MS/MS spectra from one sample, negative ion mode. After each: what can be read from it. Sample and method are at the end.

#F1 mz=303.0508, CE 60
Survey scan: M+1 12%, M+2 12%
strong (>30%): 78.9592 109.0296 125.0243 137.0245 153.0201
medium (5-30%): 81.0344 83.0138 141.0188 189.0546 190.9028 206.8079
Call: The ion is C15H11O7-. Estimated probability 1.00. RT 159 s.
Assigned peaks: 81.0344 C5H5O- | 83.0138 C4H3O2- | 109.0296 C6H5O2- | 125.0243 C6H5O3- | 137.0245 C7H5O3- | 141.0188 C6H5O4- | 153.0201 C7H5O4-

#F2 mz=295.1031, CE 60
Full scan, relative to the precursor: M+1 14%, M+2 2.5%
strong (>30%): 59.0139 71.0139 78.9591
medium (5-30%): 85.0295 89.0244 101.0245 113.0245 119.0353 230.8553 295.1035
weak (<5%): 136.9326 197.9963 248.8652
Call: Ion C11H19O9-, likely [M-H]- of C11H20O9; structure open. Estimated probability 0.96. RT 161 s.
Assigned peaks: 59.0139 C2H3O2- | 71.0139 C3H3O2- | 85.0295 C4H5O2- | 89.0244 C3H5O3- | 101.0245 C4H5O3- | 113.0245 C5H5O3- | 119.0353 C4H7O4- | 295.1035 C11H19O9- precursor

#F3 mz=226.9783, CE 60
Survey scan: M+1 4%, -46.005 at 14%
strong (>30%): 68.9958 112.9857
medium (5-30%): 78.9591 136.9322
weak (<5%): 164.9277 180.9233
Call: The ion is C4HF6O4-. Class: Carboxylic acids and derivatives. Estimated probability 0.98. RT 162 s.
Assigned peaks: 68.9958 CF3- | 112.9857 C2F3O2-

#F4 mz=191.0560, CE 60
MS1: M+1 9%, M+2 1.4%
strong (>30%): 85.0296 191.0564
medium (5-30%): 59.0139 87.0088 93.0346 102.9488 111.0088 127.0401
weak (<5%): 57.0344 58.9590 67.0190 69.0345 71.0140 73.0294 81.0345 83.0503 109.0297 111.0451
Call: Quinic acid, C7H12O6, [M-H]-, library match (level 2). SMILES O=C(O)C1(O)CC(O)C(O)C(O)C1. Compound class: Organic oxygen compounds / Organooxygen compounds. RT 155 s.
Assigned peaks: 57.0344 C3H5O- | 59.0139 C2H3O2- acetate or sugar cross-ring ion | 67.0190 C4H3O- | 69.0345 C4H5O- | 71.0140 C3H3O2- | 73.0294 C3H5O2- | 81.0345 C5H5O- | 83.0503 C5H7O- | 85.0296 C4H5O2- | 87.0088 C3H3O3- | 93.0346 C6H5O- | 109.0297 C6H5O2- | 111.0451 C6H7O2- | 127.0401 C6H7O3- | 191.0564 C7H11O6- precursor

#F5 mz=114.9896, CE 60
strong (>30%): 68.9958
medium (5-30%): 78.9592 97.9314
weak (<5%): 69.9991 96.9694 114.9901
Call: Unassigned. RT 154 s.

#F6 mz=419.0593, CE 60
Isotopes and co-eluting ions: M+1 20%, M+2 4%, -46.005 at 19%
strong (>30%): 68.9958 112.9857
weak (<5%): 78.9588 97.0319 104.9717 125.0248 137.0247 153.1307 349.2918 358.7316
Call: The ion is C17H14F3O9-. This ion alone may not settle the call. Estimated probability 0.98. RT 158 s.
Assigned peaks: 68.9958 CF3- | 112.9857 C2F3O2-

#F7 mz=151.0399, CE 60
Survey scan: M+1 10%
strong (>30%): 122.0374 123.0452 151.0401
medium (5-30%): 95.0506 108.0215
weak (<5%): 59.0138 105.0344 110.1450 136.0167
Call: The ion is C8H7O3-. Estimated probability 1.00. RT 155 s.
Assigned peaks: 59.0138 C2H3O2- | 95.0506 C6H7O- | 105.0344 C7H5O- | 122.0374 C7H6O2-• | 123.0452 C7H7O2- | 151.0401 C8H7O3- precursor

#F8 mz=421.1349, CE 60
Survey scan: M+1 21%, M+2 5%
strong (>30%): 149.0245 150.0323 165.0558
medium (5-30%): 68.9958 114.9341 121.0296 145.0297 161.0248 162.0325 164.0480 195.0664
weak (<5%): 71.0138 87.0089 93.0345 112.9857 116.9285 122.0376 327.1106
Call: The ion is C17H25O12-. Class: Organooxygen compounds. Estimated probability 0.99. RT 155 s.
Assigned peaks: 87.0089 C3H3O3- | 93.0345 C6H5O- | 121.0296 C7H5O2- | 145.0297 C9H5O2- | 149.0245 C8H5O3- | 150.0323 C8H6O3-• | 161.0248 C9H5O3- | 164.0480 C9H8O3-• | 165.0558 C9H9O3- | 195.0664 C10H11O4-

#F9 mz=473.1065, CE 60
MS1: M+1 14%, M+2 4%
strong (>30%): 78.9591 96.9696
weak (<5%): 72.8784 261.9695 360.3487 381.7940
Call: Ion formula probably C16H26O14P-. Estimated probability 0.51. RT 156 s.
Assigned peaks: 78.9591 O3P- | 96.9696 H2O4P-

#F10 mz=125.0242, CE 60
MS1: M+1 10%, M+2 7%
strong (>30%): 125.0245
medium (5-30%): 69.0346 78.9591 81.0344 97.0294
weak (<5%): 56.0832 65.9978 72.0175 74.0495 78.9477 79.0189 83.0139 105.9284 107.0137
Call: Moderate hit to Pyrogallol, Oc1cccc(O)c1O; C6H6O3 as [M-H]-. The formula is firmer than the structure. The isomer 1,2,4-benzenetriol (Oc1ccc(O)c(O)c1) fits about as well. (Phenols). RT 159 s.
Assigned peaks: 69.0346 C4H5O- | 79.0189 C5H3O- | 81.0344 C5H5O- | 97.0294 C5H5O2- | 125.0245 C6H5O3- precursor

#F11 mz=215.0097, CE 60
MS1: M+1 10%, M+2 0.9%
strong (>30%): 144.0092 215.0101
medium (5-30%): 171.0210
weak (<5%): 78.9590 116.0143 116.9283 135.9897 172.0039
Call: Ion C10H3N2O4-, likely [M-H]- of C10H4N2O4; structure open. Estimated probability 0.99. RT 159 s.
Chance of each structure for C10H4N2O4 [M-H]-: 49% pyrrolo[3,4-f]isoindole-1,3,5,7-tetrone, O=c1[nH]c(=O)c2cc3c(=O)[nH]c(=O)c3cc12 | 11% pyrrolo[3,4-e]isoindole-1,3,6,8-tetrone, O=c1[nH]c(=O)c2c1ccc1c(=O)[nH]c(=O)c12 | 4% 3,5-diiminofuro[3,4-f][2]benzofuran-1,7-dione, N=c1oc(=O)c2cc3c(=O)oc(=N)c3cc12 | 36% not listed

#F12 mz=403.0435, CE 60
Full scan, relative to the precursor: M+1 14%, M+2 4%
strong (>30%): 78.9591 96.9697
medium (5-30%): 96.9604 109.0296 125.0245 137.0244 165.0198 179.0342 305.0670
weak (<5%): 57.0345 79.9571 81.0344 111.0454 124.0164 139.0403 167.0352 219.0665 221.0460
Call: The ion is C15H16O11P-. Estimated probability 0.91. RT 157 s.
Assigned peaks: 78.9591 O3P- | 96.9697 H2O4P- | 109.0296 C6H5O2- | 125.0245 C6H5O3- | 137.0244 C7H5O3- | 139.0403 C7H7O3- | 165.0198 C8H5O4- | 167.0352 C8H7O4- | 179.0342 C9H7O4- | 305.0670 C15H13O7-

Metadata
Source: Quercus ilex
MS platform: Thermo Q Exactive Orbitrap
Preparation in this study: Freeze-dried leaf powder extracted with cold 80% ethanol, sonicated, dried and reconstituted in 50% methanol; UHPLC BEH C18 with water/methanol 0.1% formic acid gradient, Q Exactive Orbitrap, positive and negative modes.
This injection: time: day 12; material: leaf; treatment: control (watered, not inoculated); method: negative mode; chromatography: Reversed phase; ACQUITY UPLC BEH C18 (100 x 2.1mm,1.7um)
Title: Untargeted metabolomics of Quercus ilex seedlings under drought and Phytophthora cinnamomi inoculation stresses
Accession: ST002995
